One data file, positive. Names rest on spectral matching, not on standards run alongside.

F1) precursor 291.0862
small: 95.0497 [C6H7O+ (loss of C9H8O5)], 119.0491 [C8H7O+ (loss of C7H8O5)], 140.0425, 151.0388 [C8H7O3+ (loss of C7H8O3)], 161.0597 [C10H9O2+ (loss of C5H6O4)], 165.0547 [C9H9O3+ (loss of C6H6O3)], 179.0699 [C10H11O3+ (loss of C5H4O3)], 207.0650 [C11H11O4+ (loss of C4H4O2)]
large: 123.0441 [C7H7O2+ (loss of C8H8O4)], 139.0389 [C7H7O3+ (loss of C8H8O3)], 147.0439 [C9H7O2+ (loss of C6H8O4)]
Assignment: [M+H]+ of epicatechin (C15H14O6); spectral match. Oc1cc(O)c2c(c1)OC(c1ccc(O)c(O)c1)C(O)C2 The spectrum does not separate it from 3`,4,4`,5,7-Pentahydroxyflavan (Oc1cc(O)c2c(c1)OC(c1ccc(O)c(O)c1)CC2O). RT = 59 s

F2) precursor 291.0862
small: 140.0420, 151.0391 [C8H7O3+ (loss of C7H8O3)], 161.0596 [C10H9O2+ (loss of C5H6O4)], 165.0548 [C9H9O3+ (loss of C6H6O3)], 179.0704 [C10H11O3+ (loss of C5H4O3)], 207.0649 [C11H11O4+ (loss of C4H4O2)]
large: 123.0442 [C7H7O2+ (loss of C8H8O4)], 139.0389 [C7H7O3+ (loss of C8H8O3)], 147.0441 [C9H7O2+ (loss of C6H8O4)]
Assignment: Neutral formula C15H14O6 ([M+H]+); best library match epicatechin, SMILES Oc1cc(O)c2c(c1)OC(c1ccc(O)c(O)c1)C(O)C2. Alternative with the same formula: 3`,4,4`,5,7-Pentahydroxyflavan (Oc1cc(O)c2c(c1)OC(c1ccc(O)c(O)c1)CC2O). RT = 67 s

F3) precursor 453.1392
small: 57.0341, 129.0545, 140.0422, 147.0440 [C9H7O2+], 151.0389 [C8H7O3+], 163.0390 [C9H7O3+], 165.0543 [C9H9O3+], 169.0498 [C8H9O4+], 181.0491 [C9H9O4+], 205.0493 [C11H9O4+], 249.0755
large: 71.0497, 85.0289 [C4H5O2+], 123.0442 [C7H7O2+], 139.0389 [C7H7O3+]
Assignment: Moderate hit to Catechin 3-O-glucose, OCC1OC(OC2Cc3c(O)cc(O)cc3OC2c2ccc(O)c(O)c2)C(O)C(O)C1O; C21H24O11 as [M+H]+. The formula is firmer than the structure. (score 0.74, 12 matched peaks). RT = 68 s

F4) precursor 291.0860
small: 95.0493 [C6H7O+ (loss of C9H8O5)], 119.0490 [C8H7O+ (loss of C7H8O5)], 124.0474, 140.0424, 151.0386 [C8H7O3+ (loss of C7H8O3)], 161.0594 [C10H9O2+ (loss of C5H6O4)], 163.0386 [C9H7O3+ (loss of C6H8O3)], 165.0542 [C9H9O3+ (loss of C6H6O3)], 179.0703 [C10H11O3+ (loss of C5H4O3)], 207.0650 [C11H11O4+ (loss of C4H4O2)]
large: 123.0440 [C7H7O2+ (loss of C8H8O4)], 139.0387 [C7H7O3+ (loss of C8H8O3)], 147.0439 [C9H7O2+ (loss of C6H8O4)]
Assignment: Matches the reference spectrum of epicatechin. Formula C15H14O6, ion [M+H]+, structure Oc1cc(O)c2c(c1)OC(c1ccc(O)c(O)c1)C(O)C2. The isomer 3`,4,4`,5,7-Pentahydroxyflavan (Oc1cc(O)c2c(c1)OC(c1ccc(O)c(O)c1)CC2O) fits about as well. RT = 74 s

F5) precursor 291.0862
small: 95.0495 [C6H7O+ (loss of C9H8O5)], 119.0494 [C8H7O+ (loss of C7H8O5)], 124.0476, 140.0424, 161.0596 [C10H9O2+ (loss of C5H6O4)], 163.0388 [C9H7O3+ (loss of C6H8O3)], 165.0544 [C9H9O3+ (loss of C6H6O3)], 179.0701 [C10H11O3+ (loss of C5H4O3)], 189.0542 [C11H9O3+ (loss of C4H6O3)]
large: 123.0441 [C7H7O2+ (loss of C8H8O4)], 139.0388 [C7H7O3+ (loss of C8H8O3)], 147.0440 [C9H7O2+ (loss of C6H8O4)], 207.0650 [C11H11O4+ (loss of C4H4O2)]
Assignment: Putatively epicatechin (C15H14O6, [M+H]+): Oc1cc(O)c2c(c1)OC(c1ccc(O)c(O)c1)C(O)C2 The spectrum does not separate it from 3`,4,4`,5,7-Pentahydroxyflavan (Oc1cc(O)c2c(c1)OC(c1ccc(O)c(O)c1)CC2O). RT = 81 s

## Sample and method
Sample origin: Euphorbiaceae
MS platform: Q-Exactive Plus
Preparation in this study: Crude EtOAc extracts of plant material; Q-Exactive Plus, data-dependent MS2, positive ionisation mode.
This injection: method: Q-Exactive Plus, ddMS2, positive mode; setting: New Caledonia; extract: ethyl acetate; material: plant crude extract
Title: New Caledonian Euphorbiaceae part1
